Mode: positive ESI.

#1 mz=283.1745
peak 73.0287 11
peak 87.0441 10 = C4H7O2+
peak 89.0597 100 = C4H9O2+ (*CCOCCO)
peak 133.0859 47
peak 177.1120 7 = C8H17O4+ (*CCOCCOCCOCCO)
peak 239.1488 17 = C10H23O6+ loss of C2H4O
peak 283.1748 5 = precursor
-> Level 2: Hexaethylene glycol | C12H26O7 | [M+H]+ | OCCOCCOCCOCCOCCOCCO. Belongs to Organooxygen compounds. RT 4 s.

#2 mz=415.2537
peak 73.0287 11
peak 87.0441 9 = C4H7O2+
peak 89.0597 100 = C4H9O2+
peak 133.0859 59
peak 177.1123 14 = C8H17O4+
peak 371.2284 4 = C16H35O9+ loss of C2H4O
-> C18H38O10, [M+H]+: Nonaethylene glycol or an isomer (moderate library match). OCCOCCOCCOCCOCCOCCOCCOCCOCCO. Class: Organooxygen compounds. RT 7 s.

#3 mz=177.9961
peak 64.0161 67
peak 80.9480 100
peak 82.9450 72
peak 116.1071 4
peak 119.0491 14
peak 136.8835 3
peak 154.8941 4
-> No confident match or formula. RT 15 s.

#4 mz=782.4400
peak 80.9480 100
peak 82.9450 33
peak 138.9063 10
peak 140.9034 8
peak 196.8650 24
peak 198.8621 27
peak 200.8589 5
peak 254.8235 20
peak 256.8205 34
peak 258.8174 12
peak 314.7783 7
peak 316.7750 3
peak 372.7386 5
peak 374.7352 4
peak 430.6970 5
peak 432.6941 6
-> No confident match or formula. RT 17 s.

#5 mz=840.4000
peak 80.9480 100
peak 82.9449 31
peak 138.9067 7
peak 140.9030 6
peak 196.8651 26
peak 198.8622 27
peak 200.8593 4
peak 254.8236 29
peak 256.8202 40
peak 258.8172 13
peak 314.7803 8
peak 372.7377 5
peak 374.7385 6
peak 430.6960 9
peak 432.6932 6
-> Not annotated. RT 18 s.

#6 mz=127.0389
peak 81.0336 37 = C5H5O+ loss of CH2O2
peak 84.0444 3
peak 84.9597 18
peak 102.9702 4
peak 109.0284 100 = C6H5O2+ loss of H2O
peak 110.0316 4
peak 127.0389 14 = precursor
-> The ion is C6H7O3+. RT 29 s.

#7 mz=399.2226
peak 71.0860 9 = C5H11+
peak 73.0287 100 = C3H5O2+
peak 80.9481 4
peak 87.0443 4
peak 89.0597 100 = C4H9O2+
peak 117.0549 4 = C5H9O3+
peak 129.0546 5 = C6H9O3+
peak 133.0858 42
peak 147.0649 4 = C6H11O4+
peak 154.0863 14
peak 177.1122 13 = C8H17O4+
peak 327.2006 4
-> C17H35O10+; most likely C17H34O10 as [M+H]+. No structure assigned. RT 31 s.
Chance of each structure for C17H34O10 [M+H]+: O=COCCOCCOCCOCCOCCOCCOCCOCCO (in silico): 17%; O=C(O)CCOCCOCCOCCOCCOCCOCCOCCO: 15%; other: 68%

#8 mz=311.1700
peak 73.0287 77 = C3H5O2+
peak 87.0442 5 = C4H7O2+
peak 89.0597 100 = C4H9O2+
peak 113.9638 7
peak 116.1069 6
peak 117.0549 5 = C5H9O3+
peak 133.0859 48
peak 141.9583 10
peak 159.9688 9
peak 177.1126 10 = C8H17O4+
peak 239.1485 7 = C10H23O6+ loss of C3H4O2
peak 283.1752 6 = C12H27O7+ loss of CO
-> C13H27O8+; most likely C13H26O8 as [M+H]+. No structure assigned. Class: Carboxylic acids and derivatives. RT 38 s.
Chance of each structure for C13H26O8 [M+H]+: O=COCCOCCOCCOCCOCCOCCO: 57%; O=C(O)CCOCCOCCOCCOCCOCCO: 3%; other: 40%

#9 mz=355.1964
peak 73.0287 80 = C3H5O2+
peak 87.0444 3
peak 89.0597 100 = C4H9O2+
peak 117.0548 3
peak 133.0859 56
peak 160.1337 10
peak 177.1129 12 = C8H17O4+
peak 187.0286 3
peak 204.1593 20
peak 205.1636 4
peak 248.1847 11
peak 283.1754 4
-> C15H31O9+; most likely C15H30O9 as [M+H]+. No structure assigned. Class: Carboxylic acids and derivatives. RT 53 s.
Chance of each structure for C15H30O9 [M+H]+: O=COCCOCCOCCOCCOCCOCCOCCO (in silico): 22%; other: 78%

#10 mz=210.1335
peak 59.0496 7 = C3H7O+
peak 80.9480 14
peak 84.9598 13
peak 87.0441 100 = C4H7O2+
peak 89.0598 10 = C4H9O2+
peak 107.0701 4
peak 149.0600 3
peak 168.0769 8
peak 175.0964 30 = C8H15O4+ loss of H2O + NH3
peak 182.9967 6
peak 186.9654 8
peak 187.0076 16
peak 187.9168 7
peak 201.0071 4
-> C8H20NO5+; most likely C8H16O5 as [M+NH4]+. No structure assigned. RT 67 s.
Chance of each structure for C8H16O5 [M+NH4]+: 2-[2-[2-(2-hydroxyethoxy)ethoxy]ethoxy]acetaldehyde, O=CCOCCOCCOCCO: 9%; 2-(2-hydroxyethoxy)ethyl 4-hydroxybutanoate, O=C(CCCO)OCCOCCO: 9%; other: 82%

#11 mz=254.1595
peak 59.0495 3
peak 87.0441 100 = C4H7O2+
peak 117.0547 3
peak 131.0703 14 = C6H11O3+
peak 151.0966 3
peak 213.9224 4
peak 219.1228 10 = C10H19O5+ loss of H2O + NH3
-> The ion is C10H24NO6+. RT 76 s.

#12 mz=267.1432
peak 59.0496 29 = C3H7O+
peak 73.0286 3
peak 87.0441 4
peak 89.0597 26 = C4H9O2+
peak 117.0546 100 = C5H9O3+
peak 133.0859 14
peak 161.0809 3
-> C11H23O7+; most likely C11H22O7 as [M+H]+. No structure assigned. Class: Carboxylic acids and derivatives. RT 99 s.
Chance of each structure for C11H22O7 [M+H]+: COC(=O)COCCOCCOCCOCCO: 26%; other: 74%

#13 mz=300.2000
peak 59.0496 8 = C3H7O+
peak 87.0440 15 = C4H7O2+
peak 89.0597 100 = C4H9O2+ (*CCOCCO)
peak 103.0754 12 = C5H11O2+
peak 117.0546 12 = C5H9O3+
peak 133.0859 61
peak 177.1120 16
peak 283.1746 41 = C12H27O7+ loss of NH3
peak 284.1791 3
-> [M+NH4]+ of C12H26O7: Hexaethylene glycol, OCCOCCOCCOCCOCCOCCO. Class: Organooxygen compounds. RT 105 s.
Chance of each structure for C12H26O7 [M+NH4]+: Hexaethylene glycol, OCCOCCOCCOCCOCCOCCO: 92%; other: 8%

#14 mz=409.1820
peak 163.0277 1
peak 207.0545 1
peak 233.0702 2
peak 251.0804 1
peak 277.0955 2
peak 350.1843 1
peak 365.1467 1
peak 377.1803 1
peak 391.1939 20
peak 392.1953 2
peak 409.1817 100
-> No annotation. RT 108 s.

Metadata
Source given for the study: environmental samples
MS platform: Q Exactive
Preparation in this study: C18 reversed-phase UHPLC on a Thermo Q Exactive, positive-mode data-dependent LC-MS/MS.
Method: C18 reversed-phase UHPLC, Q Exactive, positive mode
Project: EMP 500 Metabolomics
Tags: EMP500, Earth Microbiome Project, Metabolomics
